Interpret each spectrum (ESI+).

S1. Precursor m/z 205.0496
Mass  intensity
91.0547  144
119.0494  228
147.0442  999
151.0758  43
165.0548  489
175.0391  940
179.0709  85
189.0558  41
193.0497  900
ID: Composition C11H9O4+; not identified further. (p = 0.98). Retention time: 3 s.
Assigned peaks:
  175.0391 = C10H7O3+
  147.0442 = C9H7O2+
  119.0494 = C8H7O+
  91.0547 = C7H7+

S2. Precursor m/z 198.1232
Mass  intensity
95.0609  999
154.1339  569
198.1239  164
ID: Composition C9H16N3O2+; not identified further. (p = 0.98). Retention time: 34 s.
Structure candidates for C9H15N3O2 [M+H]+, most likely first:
  Hercynine, C[N+](C)(C)C(Cc1cnc[nH]1)C(=O)[O-] (36%)
  CC(CC(=O)O)NCCc1c[nH]cn1 (3%)
  something else (61%)
Assigned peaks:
  198.1239 = C9H16N3O2+ precursor
  154.1339 = C8H16N3+
  95.0609 = C5H7N2+

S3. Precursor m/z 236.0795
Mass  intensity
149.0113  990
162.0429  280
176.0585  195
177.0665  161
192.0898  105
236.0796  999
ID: Composition C9H15KN3O2+; not identified further. This ion alone may not settle the call. (p = 0.94). Retention time: 35 s.
Assigned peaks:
  236.0796 = C9H15KN3O2+ precursor
  192.0898 = C8H15KN3+
  176.0585 = C7H11KN3+
  162.0429 = C6H9KN3+
  149.0113 = C5H6KN2O+

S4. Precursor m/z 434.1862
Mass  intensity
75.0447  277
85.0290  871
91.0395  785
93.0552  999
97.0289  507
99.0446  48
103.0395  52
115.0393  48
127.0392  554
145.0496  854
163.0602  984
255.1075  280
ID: Likely formula C15H28O13 ([M+NH4]+, ion C15H32NO13+). Class: Glycerolipids. (p = 0.99). Retention time: 38 s.
Structure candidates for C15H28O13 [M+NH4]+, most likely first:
  OCC(O)COC1OC(COC2OC(CO)C(O)C(O)C2O)C(O)C(O)C1O (9%)
  OCC1OC(OCC(O)COC2OC(CO)C(O)C(O)C2O)C(O)C(O)C1O (5%)
  2-(D-glucopyranosyloxy)-3-hydroxypropyl D-galactopyranoside, OCC(COC1OC(CO)C(O)C(O)C1O)OC1OC(CO)C(O)C(O)C1O (4%)
  something else (82%)
Assigned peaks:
  255.1075 = C9H19O8+
  163.0602 = C6H11O5+
  145.0496 = C6H9O4+
  127.0392 = C6H7O3+
  115.0393 = C5H7O3+
  103.0395 = C4H7O3+
  99.0446 = C5H7O2+
  97.0289 = C5H5O2+
  93.0552 = C3H9O3+
  91.0395 = C3H7O3+
  85.0290 = C4H5O2+
  75.0447 = C3H7O2+

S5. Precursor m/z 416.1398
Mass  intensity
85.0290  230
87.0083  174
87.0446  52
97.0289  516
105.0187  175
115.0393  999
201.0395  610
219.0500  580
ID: Likely formula C14H22O13 ([M+NH4]+, ion C14H26NO13+). (p = 0.96). Retention time: 40 s.
Assigned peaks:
  219.0500 = C8H11O7+
  201.0395 = C8H9O6+
  115.0393 = C5H7O3+
  105.0187 = C3H5O4+
  97.0289 = C5H5O2+
  87.0446 = C4H7O2+
  87.0083 = C3H3O3+
  85.0290 = C4H5O2+

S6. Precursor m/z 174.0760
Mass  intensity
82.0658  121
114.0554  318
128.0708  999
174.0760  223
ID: Composition C7H12NO4+; not identified further. (p = 1.00). Retention time: 43 s.
Structure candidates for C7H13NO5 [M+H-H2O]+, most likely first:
  2-(2-hydroxyethylamino)pentanedioic acid, O=C(O)CCC(NCCO)C(=O)O (30%)
  something else (70%)
Assigned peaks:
  174.0760 = C7H12NO4+ precursor
  128.0708 = C6H10NO2+
  114.0554 = C5H8NO2+
  82.0658 = C5H8N+

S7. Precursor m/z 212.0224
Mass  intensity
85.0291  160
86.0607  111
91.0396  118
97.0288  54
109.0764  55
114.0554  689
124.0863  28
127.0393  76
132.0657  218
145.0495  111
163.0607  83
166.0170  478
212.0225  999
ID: Likely formula C5H9NO6S ([M+H]+, ion C5H10NO6S+). (p = 0.75). Retention time: 43 s.
Assigned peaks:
  212.0225 = C5H10NO6S+ precursor
  166.0170 = C4H8NO4S+
  132.0657 = C5H10NO3+
  114.0554 = C5H8NO2+
  97.0288 = C5H5O2+
  91.0396 = C3H7O3+
  86.0607 = C4H8NO+
  85.0291 = C4H5O2+

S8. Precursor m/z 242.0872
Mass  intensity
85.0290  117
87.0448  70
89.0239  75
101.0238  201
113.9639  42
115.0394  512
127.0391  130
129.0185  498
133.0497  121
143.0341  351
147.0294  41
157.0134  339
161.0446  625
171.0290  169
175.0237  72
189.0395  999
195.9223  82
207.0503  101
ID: Likely formula C7H12O8 ([M+NH4]+, ion C7H16NO8+). (p = 0.98). Retention time: 48 s.
Structure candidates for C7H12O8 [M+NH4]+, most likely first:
  2,3,5-trihydroxy-4-methoxyhexanedioic acid, COC(C(O)C(=O)O)C(O)C(O)C(=O)O (7%)
  3,4,5,6-tetrahydroxy-4-methoxyoxane-2-carboxylic acid, COC1(O)C(O)C(O)OC(C(=O)O)C1O (4%)
  3,4,5,6-tetrahydroxy-3-methoxyoxane-2-carboxylic acid, COC1(O)C(C(=O)O)OC(O)C(O)C1O (4%)
  2,3,4-trihydroxy-5-methoxyhexanedioic acid, COC(C(=O)O)C(O)C(O)C(O)C(=O)O (in silico) (3%)
  something else (82%)
Assigned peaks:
  207.0503 = C7H11O7+
  189.0395 = C7H9O6+
  175.0237 = C6H7O6+
  171.0290 = C7H7O5+
  161.0446 = C6H9O5+
  157.0134 = C6H5O5+
  147.0294 = C5H7O5+
  143.0341 = C6H7O4+
  133.0497 = C5H9O4+
  129.0185 = C5H5O4+
  127.0391 = C6H7O3+
  115.0394 = C5H7O3+
  101.0238 = C4H5O3+
  89.0239 = C3H5O3+
  87.0448 = C4H7O2+
  85.0290 = C4H5O2+

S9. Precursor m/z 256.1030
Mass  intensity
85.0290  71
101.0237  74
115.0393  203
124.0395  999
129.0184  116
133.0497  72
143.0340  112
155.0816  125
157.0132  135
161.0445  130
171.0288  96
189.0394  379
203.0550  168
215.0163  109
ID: Composition C8H18NO8+; not identified further. (p = 1.00). Retention time: 50 s.
Assigned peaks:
  203.0550 = C8H11O6+
  189.0394 = C7H9O6+
  171.0288 = C7H7O5+
  161.0445 = C6H9O5+
  157.0132 = C6H5O5+
  143.0340 = C6H7O4+
  133.0497 = C5H9O4+
  129.0184 = C5H5O4+
  115.0393 = C5H7O3+
  101.0237 = C4H5O3+
  85.0290 = C4H5O2+

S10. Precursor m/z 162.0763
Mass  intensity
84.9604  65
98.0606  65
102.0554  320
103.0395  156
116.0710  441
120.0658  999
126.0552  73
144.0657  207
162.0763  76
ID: Likely formula C6H11NO4 ([M+H]+, ion C6H12NO4+). (p = 0.93). Retention time: 50 s.
Assigned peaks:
  162.0763 = C6H12NO4+ precursor
  144.0657 = C6H10NO3+
  126.0552 = C6H8NO2+
  120.0658 = C4H10NO3+
  116.0710 = C5H10NO2+
  103.0395 = C4H7O3+
  102.0554 = C4H8NO2+
  98.0606 = C5H8NO+

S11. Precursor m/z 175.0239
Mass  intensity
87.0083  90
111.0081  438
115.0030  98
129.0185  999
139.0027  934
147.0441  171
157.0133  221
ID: Composition C6H7O6+; not identified further. May be an in-source fragment. (p = 1.00). Retention time: 51 s.
Assigned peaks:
  157.0133 = C6H5O5+
  129.0185 = C5H5O4+
  115.0030 = C4H3O4+
  111.0081 = C5H3O3+
  87.0083 = C3H3O3+

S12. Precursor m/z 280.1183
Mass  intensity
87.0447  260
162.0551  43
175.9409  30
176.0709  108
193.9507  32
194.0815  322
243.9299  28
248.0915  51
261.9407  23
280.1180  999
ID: Composition C14H18NO5+; not identified further. (p = 0.99). Retention time: 57 s.
Assigned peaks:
  280.1180 = C14H18NO5+ precursor
  248.0915 = C13H14NO4+
  194.0815 = C10H12NO3+
  176.0709 = C10H10NO2+
  162.0551 = C9H8NO2+
  87.0447 = C4H7O2+

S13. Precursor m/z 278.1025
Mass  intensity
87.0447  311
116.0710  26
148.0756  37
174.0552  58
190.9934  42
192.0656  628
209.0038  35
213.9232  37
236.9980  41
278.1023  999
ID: Composition C14H16NO5+; not identified further. (p = 0.99). Retention time: 59 s.
Assigned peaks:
  278.1023 = C14H16NO5+ precursor
  192.0656 = C10H10NO3+
  174.0552 = C10H8NO2+
  148.0756 = C9H10NO+
  116.0710 = C5H10NO2+
  87.0447 = C4H7O2+

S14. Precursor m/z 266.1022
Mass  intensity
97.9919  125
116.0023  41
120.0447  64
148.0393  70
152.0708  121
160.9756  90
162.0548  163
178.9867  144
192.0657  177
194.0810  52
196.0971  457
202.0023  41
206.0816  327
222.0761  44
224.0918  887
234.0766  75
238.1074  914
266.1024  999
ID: Composition C13H16NO5+; not identified further. (p = 0.99). Retention time: 59 s.
Assigned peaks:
  266.1024 = C13H16NO5+ precursor
  238.1074 = C12H16NO4+
  234.0766 = C12H12NO4+
  224.0918 = C11H14NO4+
  222.0761 = C11H12NO4+
  206.0816 = C11H12NO3+
  196.0971 = C10H14NO3+
  194.0810 = C10H12NO3+
  192.0657 = C10H10NO3+
  162.0548 = C9H8NO2+
  152.0708 = C8H10NO2+
  148.0393 = C8H6NO2+
  120.0447 = C7H6NO+

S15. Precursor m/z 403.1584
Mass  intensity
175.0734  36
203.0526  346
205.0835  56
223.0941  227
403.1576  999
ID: Likely formula C16H28O10 ([M+Na]+, ion C16H28NaO10+). (p = 0.99). Retention time: 60 s.
Assigned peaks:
  403.1576 = C16H28NaO10+ precursor
  223.0941 = C10H16NaO4+
  205.0835 = C10H14NaO3+
  203.0526 = C6H12NaO6+
  175.0734 = C9H12NaO2+

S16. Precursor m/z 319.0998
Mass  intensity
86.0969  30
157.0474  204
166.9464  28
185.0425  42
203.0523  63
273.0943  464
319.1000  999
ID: Likely formula C11H20O9 ([M+Na]+, ion C11H20NaO9+). (p = 0.98). Retention time: 68 s.
Assigned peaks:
  319.1000 = C11H20NaO9+ precursor
  273.0943 = C10H18NaO7+
  203.0523 = C6H12NaO6+
  185.0425 = C6H10NaO5+
  157.0474 = C5H10NaO4+

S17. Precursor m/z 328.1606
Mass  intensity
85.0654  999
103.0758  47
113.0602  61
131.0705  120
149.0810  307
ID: Likely formula C12H22O9 ([M+NH4]+, ion C12H26NO9+). (p = 0.90). Retention time: 69 s.
Assigned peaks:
  149.0810 = C6H13O4+
  131.0705 = C6H11O3+
  113.0602 = C6H9O2+
  103.0758 = C5H11O2+
  85.0654 = C5H9O+

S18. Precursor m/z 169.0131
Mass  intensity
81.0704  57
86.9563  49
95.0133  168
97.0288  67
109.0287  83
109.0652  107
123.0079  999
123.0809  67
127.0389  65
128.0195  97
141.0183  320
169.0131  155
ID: Composition C7H5O5+; not identified further. May be an in-source fragment. (p = 0.97). Retention time: 76 s.
Assigned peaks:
  169.0131 = C7H5O5+ precursor
  141.0183 = C6H5O4+
  97.0288 = C5H5O2+
  95.0133 = C5H3O2+

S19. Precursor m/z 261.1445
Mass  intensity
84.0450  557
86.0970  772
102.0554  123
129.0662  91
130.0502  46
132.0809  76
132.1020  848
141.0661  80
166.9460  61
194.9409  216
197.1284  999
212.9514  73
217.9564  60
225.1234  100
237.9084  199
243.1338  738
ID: Likely formula C11H20N2O5 ([M+H]+, ion C11H21N2O5+). (p = 0.95). Retention time: 78 s.
Structure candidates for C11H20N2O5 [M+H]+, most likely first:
  Glu-Leu, CC(C)CC(NC(=O)C(N)CCC(=O)O)C(=O)O (50%)
  glutamylisoleucine, CCC(C)C(NC(=O)C(N)CCC(=O)O)C(=O)O (4%)
  something else (46%)
Assigned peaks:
  243.1338 = C11H19N2O4+
  225.1234 = C11H17N2O3+
  197.1284 = C10H17N2O2+
  141.0661 = C6H9N2O2+
  132.1020 = C6H14NO2+
  132.0809 = C9H10N+
  130.0502 = C5H8NO3+
  129.0662 = C5H9N2O2+
  102.0554 = C4H8NO2+
  86.0970 = C5H12N+
  84.0450 = C4H6NO+

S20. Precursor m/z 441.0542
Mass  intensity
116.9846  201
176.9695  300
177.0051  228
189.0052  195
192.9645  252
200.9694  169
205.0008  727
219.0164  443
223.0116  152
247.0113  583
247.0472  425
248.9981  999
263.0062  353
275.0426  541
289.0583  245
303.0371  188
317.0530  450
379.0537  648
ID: Unknown. Retention time: 91 s.

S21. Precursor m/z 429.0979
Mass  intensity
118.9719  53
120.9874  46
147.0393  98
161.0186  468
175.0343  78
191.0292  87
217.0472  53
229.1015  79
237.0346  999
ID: Unassigned. Retention time: 92 s.

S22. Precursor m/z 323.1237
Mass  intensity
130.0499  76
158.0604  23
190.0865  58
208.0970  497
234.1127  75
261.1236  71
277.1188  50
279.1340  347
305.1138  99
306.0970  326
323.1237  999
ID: Likely formula C15H18N2O6 ([M+H]+, ion C15H19N2O6+). Class: Carboxylic acids and derivatives. (p = 0.72). Retention time: 94 s.
Assigned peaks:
  323.1237 = C15H19N2O6+ precursor
  306.0970 = C15H16NO6+
  305.1138 = C15H17N2O5+
  279.1340 = C14H19N2O4+
  277.1188 = C14H17N2O4+
  261.1236 = C14H17N2O3+
  234.1127 = C13H16NO3+
  208.0970 = C11H14NO3+
  190.0865 = C11H12NO2+
  158.0604 = C10H8NO+
  130.0499 = C5H8NO3+

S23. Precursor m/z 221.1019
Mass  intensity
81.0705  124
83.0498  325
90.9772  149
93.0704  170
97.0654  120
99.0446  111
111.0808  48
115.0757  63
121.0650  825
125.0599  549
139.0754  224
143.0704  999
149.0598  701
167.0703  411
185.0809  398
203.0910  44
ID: Likely formula C9H16O6 ([M+H]+, ion C9H17O6+). (p = 0.99). Retention time: 98 s.
Structure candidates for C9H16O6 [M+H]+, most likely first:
  3,7-dihydroxynonanedioic acid, O=C(O)CC(O)CCCC(O)CC(=O)O (19%)
  3,5-dihydroxynonanedioic acid, O=C(O)CCCC(O)CC(O)CC(=O)O (17%)
  something else (64%)
Assigned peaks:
  203.0910 = C9H15O5+
  185.0809 = C9H13O4+
  167.0703 = C9H11O3+
  149.0598 = C9H9O2+
  143.0704 = C7H11O3+
  139.0754 = C8H11O2+
  125.0599 = C7H9O2+
  121.0650 = C8H9O+
  115.0757 = C6H11O2+
  111.0808 = C7H11O+
  99.0446 = C5H7O2+
  97.0654 = C6H9O+
  93.0704 = C7H9+
  83.0498 = C5H7O+
  81.0705 = C6H9+

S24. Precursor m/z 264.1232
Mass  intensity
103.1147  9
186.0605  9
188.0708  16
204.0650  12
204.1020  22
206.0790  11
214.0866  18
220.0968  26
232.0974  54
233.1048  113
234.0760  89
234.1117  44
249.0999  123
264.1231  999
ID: Composition C14H18NO4+; not identified further. (p = 0.99). Retention time: 99 s.
Assigned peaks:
  264.1231 = C14H18NO4+ precursor
  249.0999 = C13H15NO4+•
  234.0760 = C12H12NO4+
  233.1048 = C13H15NO3+•
  232.0974 = C13H14NO3+
  220.0968 = C12H14NO3+
  214.0866 = C13H12NO2+
  204.1020 = C12H14NO2+
  204.0650 = C11H10NO3+
  188.0708 = C11H10NO2+

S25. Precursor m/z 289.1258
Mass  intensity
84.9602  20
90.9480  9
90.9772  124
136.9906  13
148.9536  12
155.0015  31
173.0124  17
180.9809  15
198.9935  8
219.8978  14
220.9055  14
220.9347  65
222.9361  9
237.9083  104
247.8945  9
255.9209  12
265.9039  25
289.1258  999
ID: No annotation. Retention time: 100 s.

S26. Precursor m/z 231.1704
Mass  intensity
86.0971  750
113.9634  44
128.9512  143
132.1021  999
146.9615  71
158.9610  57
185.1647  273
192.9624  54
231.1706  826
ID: Likely formula C11H22N2O3 ([M+H]+, ion C11H23N2O3+). (p = 0.98). Retention time: 116 s.
Structure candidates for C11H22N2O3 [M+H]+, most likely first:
  Valylleucine, CC(C)CC(NC(=O)C(N)C(C)C)C(=O)O (25%)
  ValylIsoleucine, CCC(C)C(NC(=O)C(N)C(C)C)C(=O)O (17%)
  something else (58%)
Assigned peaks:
  231.1706 = C11H23N2O3+ precursor
  185.1647 = C10H21N2O+
  132.1021 = C6H14NO2+
  86.0971 = C5H12N+

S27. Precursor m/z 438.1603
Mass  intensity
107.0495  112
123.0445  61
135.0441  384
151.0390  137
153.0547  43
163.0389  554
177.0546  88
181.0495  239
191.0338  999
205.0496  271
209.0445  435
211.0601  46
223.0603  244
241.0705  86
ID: Level 3: related to the [M+NH4]+ ion of Feretoside, COC(=O)C1=COC(OC2OC(CO)C(O)C(O)C2O)C2C(CO)=CC(O)C12, with +O (+15.9949 Da). (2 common, 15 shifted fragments) Formula C17H24O12, [M+NH4]+. Most simply an extra oxygen (hydroxylated or oxidized form), position undetermined. The formula is firmer than the structure. Retention time: 141 s.
Assigned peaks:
  241.0705 = C11H13O6+
  223.0603 = C11H11O5+
  209.0445 = C10H9O5+
  205.0496 = C11H9O4+
  191.0338 = C10H7O4+
  181.0495 = C9H9O4+
  177.0546 = C10H9O3+
  163.0389 = C9H7O3+
  135.0441 = C8H7O2+
  123.0445 = C7H7O2+
  107.0495 = C7H7O+

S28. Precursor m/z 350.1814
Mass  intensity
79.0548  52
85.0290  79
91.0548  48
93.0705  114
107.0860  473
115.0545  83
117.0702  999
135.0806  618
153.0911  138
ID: Likely formula C15H24O8 ([M+NH4]+, ion C15H28NO8+). (p = 0.99). Retention time: 146 s.
Assigned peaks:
  153.0911 = C9H13O2+
  135.0806 = C9H11O+
  117.0702 = C9H9+
  115.0545 = C9H7+
  107.0860 = C8H11+
  93.0705 = C7H9+
  91.0548 = C7H7+
  85.0290 = C4H5O2+
  79.0548 = C6H7+

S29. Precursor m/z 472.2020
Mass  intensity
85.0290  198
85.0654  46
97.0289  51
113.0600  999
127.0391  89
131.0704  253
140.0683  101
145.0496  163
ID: Likely formula C18H30O13 ([M+NH4]+, ion C18H34NO13+). (p = 0.95). Retention time: 148 s.
Assigned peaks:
  145.0496 = C6H9O4+
  131.0704 = C6H11O3+
  127.0391 = C6H7O3+
  113.0600 = C6H9O2+
  97.0289 = C5H5O2+
  85.0654 = C5H9O+
  85.0290 = C4H5O2+

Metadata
Organism: Stachytarpheta cayennensis
Instrument: Q Exactive
Sample: extract: methanol-water (4:1); method: C18 reverse phase, positive mode, Q Exactive; latitude and longitude as deposited: 21.64 N, 158.06 W; material: plant
Study: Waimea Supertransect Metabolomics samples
